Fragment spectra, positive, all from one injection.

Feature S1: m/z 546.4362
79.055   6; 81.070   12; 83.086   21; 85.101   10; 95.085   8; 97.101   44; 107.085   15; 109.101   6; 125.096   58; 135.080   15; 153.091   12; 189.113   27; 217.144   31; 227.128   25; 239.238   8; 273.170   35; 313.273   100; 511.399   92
Ion C30H60NO7+, likely [M+NH4]+ of C30H56O7; structure open. Class: Glycerolipids. Confidence 1.00. Elutes at 506 s.
Peak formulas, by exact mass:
  79.055 C6H7+
  81.070 C6H9+
  83.086 C6H11+
  85.101 C6H13+
  95.085 C7H11+
  97.101 C7H13+
  107.085 C8H11+
  109.101 C8H13+
  153.091 C9H13O2+
  189.113 C9H17O4+
  217.144 C11H21O4+
  227.128 C12H19O4+
  273.170 C14H25O5+
  313.273 C19H37O3+
  511.399 C30H55O6+ loss of H2O + NH3
Candidates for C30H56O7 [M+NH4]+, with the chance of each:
  CCCCCCCCCCCCCCCC(=O)OCC(CO)OC(=O)CCCCCCCC(=O)OCC (in silico): 6%
  CCCCCCCCCCCCCCCC(=O)OC(CO)COC(=O)CCCCCCCC(=O)OCC (in silico): 6%
  CCCCCCCCCCCCCCCC(=O)OCC(O)COC(=O)CCCCCCCC(=O)OCC (in silico): 4%
  not listed: 84%

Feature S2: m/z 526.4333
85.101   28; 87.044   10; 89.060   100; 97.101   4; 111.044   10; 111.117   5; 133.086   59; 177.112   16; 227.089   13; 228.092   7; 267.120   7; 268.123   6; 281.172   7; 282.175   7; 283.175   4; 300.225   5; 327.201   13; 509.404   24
Ion C27H60NO8+, likely [M+NH4]+ of C27H56O8; structure open. Class: Organooxygen compounds. Confidence 0.92. Elutes at 389 s.
Peak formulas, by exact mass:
  85.101 C6H13+
  87.044 C4H7O2+
  97.101 C7H13+
  111.044 C6H7O2+
  111.117 C8H15+
  283.175 C12H27O7+
  327.201 C14H31O8+ loss of C13H29N
  509.404 C27H57O8+ loss of NH3
Candidates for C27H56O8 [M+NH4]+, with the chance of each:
  CCCCCCCCCCCCCOCCOCCOCCOCCOCCOCCOCCO: 19%
  CCCCCCCCCCCC(C)OCCOCCOCCOCCOCCOCCOCCO (in silico): 10%
  not listed: 71%

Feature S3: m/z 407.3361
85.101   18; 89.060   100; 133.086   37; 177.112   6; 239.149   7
[M+H]+, C22H46O6, CCCCCCCCCCCCOCCOCCOCCOCCOCCO, Laureth-5 [level 2] Chain isomers are possible. (Organooxygen compounds). Elutes at 397 s.
Peak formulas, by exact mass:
  85.101 C6H13+
  239.149 C10H23O6+ loss of C12H24

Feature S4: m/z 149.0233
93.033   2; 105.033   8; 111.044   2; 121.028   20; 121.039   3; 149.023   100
Ion formula C8H5O3+; adduct and structure open. Confidence 1.00. Elutes at 374 s.
Peak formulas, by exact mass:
  93.033 C6H5O+ loss of C2O2
  105.033 C7H5O+ loss of CO2
  121.028 C7H5O2+ loss of CO
  149.023 precursor

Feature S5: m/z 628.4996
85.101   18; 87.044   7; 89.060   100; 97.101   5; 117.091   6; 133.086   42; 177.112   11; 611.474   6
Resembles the [M+NH4]+ spectrum of Polidocanol (CCCCCCCCCCCCOCCOCCOCCOCCOCCOCCOCCOCCOCCO, m/z 600.4681); the precursor differs by +C2H4. Ion C32H70NO10+, neutral C32H66O10. Probably C2H4 more (chain two carbons longer, or two methyls); the site is not known. Treat the relationship as a lead only. Elutes at 432 s.
Peak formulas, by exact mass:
  85.101 C6H13+
  87.044 C4H7O2+
  89.060 C4H9O2+
  97.101 C7H13+
  117.091 C6H13O2+
  133.086 C6H13O3+
  177.112 C8H17O4+
  611.474 C32H67O10+ loss of NH3

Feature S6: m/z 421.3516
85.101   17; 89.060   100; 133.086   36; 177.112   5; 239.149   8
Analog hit: Laureth-5 | CCCCCCCCCCCCOCCOCCOCCOCCOCCO | [M+H]+ | delta +14.0157 | +CH2. Ion C23H49O6+, neutral C23H48O6. Most simply one more CH2 (methylated form or homolog), position undetermined. Treat the relationship as a lead only. Elutes at 417 s.
Peak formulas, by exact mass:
  85.101 C6H13+
  239.149 C10H23O6+ loss of C13H26

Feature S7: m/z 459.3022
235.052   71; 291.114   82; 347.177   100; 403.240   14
Ion C28H44O3P+, likely [M+H]+ of C28H43O3P; structure open. Class: Benzene and substituted derivatives. Confidence 0.90. Elutes at 502 s.
Peak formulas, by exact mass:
  235.052 C12H12O3P+
  291.114 C16H20O3P+ loss of C12H24
  347.177 C20H28O3P+ loss of C8H16
  403.240 C24H36O3P+ loss of C4H8
Candidates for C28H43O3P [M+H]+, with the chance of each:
  bis(2,4-ditert-butylphenyl) hydrogen phosphite, CC(C)(C)c1ccc(OP(O)Oc2ccc(C(C)(C)C)cc2C(C)(C)C)c(C(C)(C)C)c1: 49%
  bis(3,5-ditert-butylphenyl) hydrogen phosphite, CC(C)(C)c1cc(OP(O)Oc2cc(C(C)(C)C)cc(C(C)(C)C)c2)cc(C(C)(C)C)c1: 3%
  bis(3,4-ditert-butylphenyl) hydrogen phosphite, CC(C)(C)c1ccc(OP(O)Oc2ccc(C(C)(C)C)c(C(C)(C)C)c2)cc1C(C)(C)C: 3%
  not listed: 45%

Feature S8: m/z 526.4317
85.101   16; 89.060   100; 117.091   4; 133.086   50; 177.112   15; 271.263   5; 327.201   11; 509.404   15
Ion C27H60NO8+, likely [M+NH4]+ of C27H56O8; structure open. Class: Organooxygen compounds. Confidence 0.96. Elutes at 414 s.
Peak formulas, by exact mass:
  85.101 C6H13+
  117.091 C6H13O2+
  271.263 C17H35O2+
  327.201 C14H31O8+ loss of C13H29N
  509.404 C27H57O8+ loss of NH3
Candidates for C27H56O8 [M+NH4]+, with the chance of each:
  CCCCCCCCCCCCCOCCOCCOCCOCCOCCOCCOCCO: 19%
  CCCCCCCCCCCC(C)OCCOCCOCCOCCOCCOCCOCCO (in silico): 10%
  not listed: 71%

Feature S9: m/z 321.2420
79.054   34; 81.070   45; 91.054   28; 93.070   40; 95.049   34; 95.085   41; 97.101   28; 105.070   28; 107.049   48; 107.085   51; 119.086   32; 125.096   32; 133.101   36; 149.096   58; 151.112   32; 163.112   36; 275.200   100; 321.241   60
Ion formula C20H33O3+; adduct and structure open. Confidence 1.00. Elutes at 358 s.
Peak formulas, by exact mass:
  79.054 C6H7+
  81.070 C6H9+
  91.054 C7H7+
  93.070 C7H9+
  95.049 C6H7O+
  95.085 C7H11+
  97.101 C7H13+
  105.070 C8H9+
  107.049 C7H7O+
  107.085 C8H11+
  119.086 C9H11+
  133.101 C10H13+ loss of C10H20O3
  149.096 C10H13O+ loss of C10H20O2
  151.112 C10H15O+ loss of C10H18O2
  163.112 C11H15O+ loss of C9H18O2
  275.200 C18H27O2+ loss of C2H6O
  321.241 precursor

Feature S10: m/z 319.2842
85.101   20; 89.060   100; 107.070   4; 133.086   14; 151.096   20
[M+H]+ of C18H38O4. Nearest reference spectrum Triethylene Glycol Monododecyl Ether, C(CCCCCCCCCCC)OCCOCCOCCO; the fit is partial, so an isomer is as likely. Branching and double-bond position are not determined by this spectrum. Elutes at 398 s.
Peak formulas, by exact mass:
  85.101 C6H13+
  107.070 C4H11O3+
  151.096 C6H15O4+ loss of C12H24

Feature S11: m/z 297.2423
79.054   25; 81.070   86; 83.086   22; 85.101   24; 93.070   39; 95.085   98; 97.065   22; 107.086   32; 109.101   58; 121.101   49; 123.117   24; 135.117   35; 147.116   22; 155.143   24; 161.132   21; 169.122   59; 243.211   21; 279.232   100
Ion formula C18H33O3+; adduct and structure open. Confidence 1.00. Elutes at 378 s.
Peak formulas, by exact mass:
  79.054 C6H7+
  81.070 C6H9+
  83.086 C6H11+
  85.101 C6H13+
  93.070 C7H9+
  95.085 C7H11+
  97.065 C6H9O+
  107.086 C8H11+ loss of C10H22O3
  109.101 C8H13+ loss of C10H20O3
  121.101 C9H13+ loss of C9H20O3
  123.117 C9H15+ loss of C9H18O3
  135.117 C10H15+ loss of C8H18O3
  147.116 C11H15+ loss of C7H18O3
  155.143 C10H19O+ loss of C8H14O2
  161.132 C12H17+ loss of C6H16O3
  169.122 C10H17O2+ loss of C8H16O
  243.211 C18H27+ loss of 3 H2O
  279.232 C18H31O2+ loss of H2O

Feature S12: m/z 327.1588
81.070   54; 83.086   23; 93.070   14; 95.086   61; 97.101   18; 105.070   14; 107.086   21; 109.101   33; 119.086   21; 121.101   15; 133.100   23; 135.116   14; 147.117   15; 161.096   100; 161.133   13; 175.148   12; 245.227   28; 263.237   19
Ion C20H23O4+, likely [M+H]+ of C20H22O4; structure open. Confidence 0.97. Elutes at 380 s.
Peak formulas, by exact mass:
  81.070 C6H9+
  83.086 C6H11+
  93.070 C7H9+
  95.086 C7H11+
  97.101 C7H13+
  105.070 C8H9+
  107.086 C8H11+
  109.101 C8H13+
  119.086 C9H11+
  121.101 C9H13+
  133.100 C10H13+ loss of C10H10O4
  135.116 C10H15+ loss of C10H8O4
  147.117 C11H15+ loss of C9H8O4
  161.096 C11H13O+ loss of C9H10O3
  161.133 C12H17+ loss of C8H6O4
  175.148 C13H19+ loss of C7H4O4

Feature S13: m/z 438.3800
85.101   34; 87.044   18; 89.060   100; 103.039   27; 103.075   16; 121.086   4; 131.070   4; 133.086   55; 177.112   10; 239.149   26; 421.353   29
Ion C23H52NO6+, likely [M+NH4]+ of C23H48O6; structure open. Class: Organooxygen compounds. Confidence 0.96. Elutes at 394 s.
Peak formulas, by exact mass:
  85.101 C6H13+
  87.044 C4H7O2+
  103.039 C4H7O3+
  103.075 C5H11O2+
  121.086 C5H13O3+
  131.070 C6H11O3+
  239.149 C10H23O6+ loss of C13H29N
  421.353 C23H49O6+ loss of NH3
Candidates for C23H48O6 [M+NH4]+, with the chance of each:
  2-[2-[2-[2-(2-tridecoxyethoxy)ethoxy]ethoxy]ethoxy]ethanol, CCCCCCCCCCCCCOCCOCCOCCOCCOCCO: 30%
  not listed: 70%

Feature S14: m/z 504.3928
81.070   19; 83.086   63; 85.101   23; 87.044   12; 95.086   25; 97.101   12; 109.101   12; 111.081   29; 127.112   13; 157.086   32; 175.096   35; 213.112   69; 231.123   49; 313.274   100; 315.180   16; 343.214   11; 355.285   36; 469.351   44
Ion C27H54NO7+, likely [M+NH4]+ of C27H50O7; structure open. Class: Glycerolipids. Confidence 0.97. Elutes at 452 s.
Peak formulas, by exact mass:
  81.070 C6H9+
  83.086 C6H11+
  85.101 C6H13+
  87.044 C4H7O2+
  95.086 C7H11+
  97.101 C7H13+
  109.101 C8H13+
  111.081 C7H11O+
  127.112 C8H15O+
  157.086 C8H13O3+
  175.096 C8H15O4+
  213.112 C11H17O4+
  231.123 C11H19O5+
  313.274 C19H37O3+ loss of C8H17NO4
  355.285 C21H39O4+ loss of C6H15NO3
  469.351 C27H49O6+ loss of H2O + NH3

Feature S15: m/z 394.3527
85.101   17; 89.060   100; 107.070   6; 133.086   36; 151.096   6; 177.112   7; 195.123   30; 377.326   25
Ion C21H48NO5+, likely [M+NH4]+ of C21H44O5; structure open. Class: Organooxygen compounds. Confidence 0.95. Elutes at 418 s.
Peak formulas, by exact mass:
  85.101 C6H13+
  107.070 C4H11O3+
  151.096 C6H15O4+
  195.123 C8H19O5+ loss of C13H29N
  377.326 C21H45O5+ loss of NH3
Candidates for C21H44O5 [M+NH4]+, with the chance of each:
  2-[2-[2-(2-tridecoxyethoxy)ethoxy]ethoxy]ethanol, CCCCCCCCCCCCCOCCOCCOCCOCCO: 13%
  2-[2-[2-(2-tridecan-7-yloxyethoxy)ethoxy]ethoxy]ethanol, CCCCCCC(CCCCCC)OCCOCCOCCOCCO: 6%
  CCCCCCCCCCCC(C)OCCOCCOCCOCCO (in silico): 4%
  not listed: 77%

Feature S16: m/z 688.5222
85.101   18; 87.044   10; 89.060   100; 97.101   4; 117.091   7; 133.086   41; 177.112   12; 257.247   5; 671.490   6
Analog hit: Polidocanol | CCCCCCCCCCCCOCCOCCOCCOCCOCCOCCOCCOCCOCCO | [M+NH4]+ | delta +88.0524 | +C4H8O2. So [M+NH4]+ of C34H70O12. The formula is firmer than the structure. Elutes at 390 s.
Peak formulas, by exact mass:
  85.101 C6H13+
  87.044 C4H7O2+
  89.060 C4H9O2+
  97.101 C7H13+
  117.091 C6H13O2+
  133.086 C6H13O3+
  177.112 C8H17O4+
  257.247 C16H33O2+

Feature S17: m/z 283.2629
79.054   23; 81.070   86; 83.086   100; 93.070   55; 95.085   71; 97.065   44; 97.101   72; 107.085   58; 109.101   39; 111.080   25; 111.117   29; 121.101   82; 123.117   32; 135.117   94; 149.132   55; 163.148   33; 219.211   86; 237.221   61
C18H34O2, [M+H]+: FA 18:1 or an isomer (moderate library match). Class: fatty acid. Elutes at 417 s.
Peak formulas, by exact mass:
  79.054 C6H7+
  81.070 C6H9+
  83.086 C6H11+
  93.070 C7H9+ loss of C11H26O2
  95.085 C7H11+ loss of C11H24O2
  97.065 C6H9O+ loss of C12H26O
  97.101 C7H13+ loss of C11H22O2
  107.085 C8H11+ loss of C10H24O2
  109.101 C8H13+ loss of C10H22O2
  111.080 C7H11O+ loss of C11H24O
  111.117 C8H15+ loss of C10H20O2
  121.101 C9H13+ loss of C9H22O2
  123.117 C9H15+ loss of C9H20O2
  135.117 C10H15+ loss of C8H20O2
  149.132 C11H17+ loss of C7H18O2
  219.211 C16H27+ loss of C2H8O2

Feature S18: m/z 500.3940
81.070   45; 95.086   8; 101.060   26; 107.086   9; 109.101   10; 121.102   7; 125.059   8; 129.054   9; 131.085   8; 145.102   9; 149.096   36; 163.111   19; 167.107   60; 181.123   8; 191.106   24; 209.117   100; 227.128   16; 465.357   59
Ion C28H54NO6+, likely [M+NH4]+ of C28H50O6; structure open. Confidence 0.98. Elutes at 479 s.
Peak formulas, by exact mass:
  81.070 C6H9+
  95.086 C7H11+
  101.060 C5H9O2+
  107.086 C8H11+
  109.101 C8H13+
  121.102 C9H13+
  125.059 C7H9O2+
  129.054 C6H9O3+
  131.085 C10H11+
  145.102 C11H13+
  149.096 C10H13O+
  163.111 C11H15O+
  167.107 C10H15O2+
  181.123 C11H17O2+
  191.106 C12H15O2+
  209.117 C12H17O3+
  227.128 C12H19O4+
  465.357 C28H49O5+ loss of H2O + NH3

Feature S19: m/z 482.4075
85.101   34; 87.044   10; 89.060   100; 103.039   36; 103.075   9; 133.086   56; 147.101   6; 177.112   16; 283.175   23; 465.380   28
Ion C25H56NO7+, likely [M+NH4]+ of C25H52O7; structure open. Class: Organooxygen compounds. Confidence 0.96. Elutes at 393 s.
Peak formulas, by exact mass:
  85.101 C6H13+
  87.044 C4H7O2+
  103.039 C4H7O3+
  103.075 C5H11O2+
  147.101 C7H15O3+
  283.175 C12H27O7+ loss of C13H29N
  465.380 C25H53O7+ loss of NH3
Candidates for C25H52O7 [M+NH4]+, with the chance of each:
  CCCCCCCCCCCCCOCCOCCOCCOCCOCCOCCO: 30%
  CC(C)CCCCCCCCCCOCCOCCOCCOCCOCCOCCO: 9%
  not listed: 61%

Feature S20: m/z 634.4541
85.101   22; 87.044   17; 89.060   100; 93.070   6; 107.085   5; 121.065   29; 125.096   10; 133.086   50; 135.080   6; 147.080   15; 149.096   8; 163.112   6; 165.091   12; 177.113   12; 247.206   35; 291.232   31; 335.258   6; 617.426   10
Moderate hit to Nonoxynol-9, CCCCCCCCCc1ccc(OCCOCCOCCOCCOCCOCCOCCOCCOCCO)cc1; C33H60O10 as [M+NH4]+. The formula is firmer than the structure. Belongs to Benzenoids > Phenol ethers. Elutes at 381 s.
Peak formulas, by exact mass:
  85.101 C6H13+
  87.044 C4H7O2+
  89.060 C4H9O2+
  93.070 C7H9+
  121.065 C8H9O+
  133.086 C6H13O3+
  147.080 C10H11O+
  149.096 C10H13O+
  163.112 C11H15O+
  165.091 C10H13O2+
  177.113 C8H17O4+
  247.206 C17H27O+
  291.232 C19H31O2+
  335.258 C21H35O3+
  617.426 C33H61O10+ loss of NH3

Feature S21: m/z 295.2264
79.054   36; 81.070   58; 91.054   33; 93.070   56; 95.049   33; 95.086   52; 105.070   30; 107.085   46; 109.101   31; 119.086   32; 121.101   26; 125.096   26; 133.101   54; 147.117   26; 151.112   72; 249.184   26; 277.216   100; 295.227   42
Ion formula C18H31O3+; adduct and structure open. Confidence 1.00. Elutes at 366 s.
Peak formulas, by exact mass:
  79.054 C6H7+
  81.070 C6H9+
  91.054 C7H7+
  93.070 C7H9+
  95.049 C6H7O+
  95.086 C7H11+
  105.070 C8H9+ loss of C10H22O3
  107.085 C8H11+ loss of C10H20O3
  109.101 C8H13+ loss of C10H18O3
  119.086 C9H11+ loss of C9H20O3
  121.101 C9H13+ loss of C9H18O3
  133.101 C10H13+ loss of C8H18O3
  147.117 C11H15+ loss of C7H16O3
  151.112 C10H15O+ loss of C8H16O2
  249.184 C16H25O2+ loss of C2H6O
  277.216 C18H29O2+ loss of H2O
  295.227 precursor

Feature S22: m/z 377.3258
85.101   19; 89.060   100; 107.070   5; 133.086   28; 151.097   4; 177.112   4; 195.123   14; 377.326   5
Ion formula C21H45O5+; adduct and structure open. Class: Organooxygen compounds. Confidence 1.00. Elutes at 419 s.
Peak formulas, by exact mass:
  85.101 C6H13+
  107.070 C4H11O3+
  151.097 C6H15O4+
  195.123 C8H19O5+ loss of C13H26
  377.326 precursor

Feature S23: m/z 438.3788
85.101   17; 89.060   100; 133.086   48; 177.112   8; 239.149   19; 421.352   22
Ion C23H52NO6+, likely [M+NH4]+ of C23H48O6; structure open. Class: Organooxygen compounds. Confidence 0.99. Elutes at 417 s.
Peak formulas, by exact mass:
  85.101 C6H13+
  239.149 C10H23O6+ loss of C13H29N
  421.352 C23H49O6+ loss of NH3
Candidates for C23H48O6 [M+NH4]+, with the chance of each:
  2-[2-[2-[2-(2-tridecoxyethoxy)ethoxy]ethoxy]ethoxy]ethanol, CCCCCCCCCCCCCOCCOCCOCCOCCOCCO: 30%
  not listed: 70%

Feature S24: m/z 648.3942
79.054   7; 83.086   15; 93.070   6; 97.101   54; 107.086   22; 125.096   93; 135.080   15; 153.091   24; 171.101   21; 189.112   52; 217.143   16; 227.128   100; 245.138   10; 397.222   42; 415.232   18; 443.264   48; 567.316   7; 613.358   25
Ion C32H58NO12+, likely [M+NH4]+ of C32H54O12; structure open. Confidence 0.92. Elutes at 358 s.
Peak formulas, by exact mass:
  79.054 C6H7+
  83.086 C6H11+
  93.070 C7H9+
  97.101 C7H13+
  107.086 C8H11+
  153.091 C9H13O2+
  171.101 C9H15O3+
  189.112 C9H17O4+
  217.143 C11H21O4+
  227.128 C12H19O4+
  245.138 C12H21O5+
  397.222 C21H33O7+
  415.232 C21H35O8+
  443.264 C23H39O8+
  567.316 C30H47O10+ loss of C2H11NO2
  613.358 C32H53O11+ loss of H2O + NH3

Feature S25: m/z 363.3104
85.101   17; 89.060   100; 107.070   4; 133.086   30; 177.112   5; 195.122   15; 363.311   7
Ion formula C20H43O5+; adduct and structure open. Class: Organooxygen compounds. Confidence 1.00. Elutes at 398 s.
Peak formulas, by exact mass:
  85.101 C6H13+
  107.070 C4H11O3+
  195.122 C8H19O5+ loss of C12H24
  363.311 precursor

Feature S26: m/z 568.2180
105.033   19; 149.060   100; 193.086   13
Ion C30H34NO10+, likely [M+NH4]+ of C30H30O10; structure open. Confidence 0.99. Elutes at 361 s.
Peak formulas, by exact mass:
  105.033 C7H5O+
  149.060 C9H9O2+
  193.086 C11H13O3+
Candidates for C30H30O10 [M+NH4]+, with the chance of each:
  O=C(OCCOCCOC(=O)c1ccccc1C(=O)OCCOCCOC(=O)c1ccccc1)c1ccccc1 (in silico): 19%
  not listed: 81%

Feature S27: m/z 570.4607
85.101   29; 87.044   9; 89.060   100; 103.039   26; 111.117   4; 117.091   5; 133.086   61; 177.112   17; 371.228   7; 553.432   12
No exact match. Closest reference: Polidocanol, CCCCCCCCCCCCOCCOCCOCCOCCOCCOCCOCCOCCOCCO ([M+NH4]+ 600.4681), shifted by -30.0106 (-CH2O). Likely C29H60O9, observed as [M+NH4]+. The scaffold is a hypothesis. Elutes at 393 s.
Peak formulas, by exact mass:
  85.101 C6H13+
  87.044 C4H7O2+
  89.060 C4H9O2+
  111.117 C8H15+
  117.091 C6H13O2+
  133.086 C6H13O3+
  177.112 C8H17O4+
  371.228 C16H35O9+ loss of C13H29N
  553.432 C29H61O9+ loss of NH3

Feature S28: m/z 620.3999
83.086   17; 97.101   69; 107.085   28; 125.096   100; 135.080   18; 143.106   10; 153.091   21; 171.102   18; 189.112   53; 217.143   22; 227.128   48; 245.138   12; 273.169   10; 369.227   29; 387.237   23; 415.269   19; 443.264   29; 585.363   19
Ion C31H58NO11+, likely [M+NH4]+ of C31H54O11; structure open. Confidence 1.00. Elutes at 356 s.
Peak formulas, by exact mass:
  83.086 C6H11+
  97.101 C7H13+
  107.085 C8H11+
  143.106 C8H15O2+
  153.091 C9H13O2+
  171.102 C9H15O3+
  189.112 C9H17O4+
  217.143 C11H21O4+
  227.128 C12H19O4+
  245.138 C12H21O5+
  273.169 C14H25O5+
  369.227 C20H33O6+
  387.237 C20H35O7+
  415.269 C22H39O7+
  443.264 C23H39O8+ loss of C8H19NO3
  585.363 C31H53O10+ loss of H2O + NH3

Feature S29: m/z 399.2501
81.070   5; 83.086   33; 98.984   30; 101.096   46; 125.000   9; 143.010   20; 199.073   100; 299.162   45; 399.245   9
Tentative: Tri(butoxyethyl)phosphate (C18H39O7P, [M+H]+), C(C)CCOCCOP(=O)(OCCOCCCC)OCCOCCCC, or a close isomer. Belongs to Organic acids and derivatives > Organic phosphoric acids and derivatives. Elutes at 367 s.
Peak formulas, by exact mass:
  83.086 C6H11+
  98.984 H4O4P+
  101.096 C6H13O+
  125.000 C2H6O4P+
  143.010 C2H8O5P+
  199.073 C6H16O5P+
  299.162 C12H28O6P+ loss of C6H12O

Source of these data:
Species named by the depositors: Homo sapiens
MS platform: Q Exactive
Material: surface swab
Setting: house
Extract: ethanol
Study: Homechem LCMS data
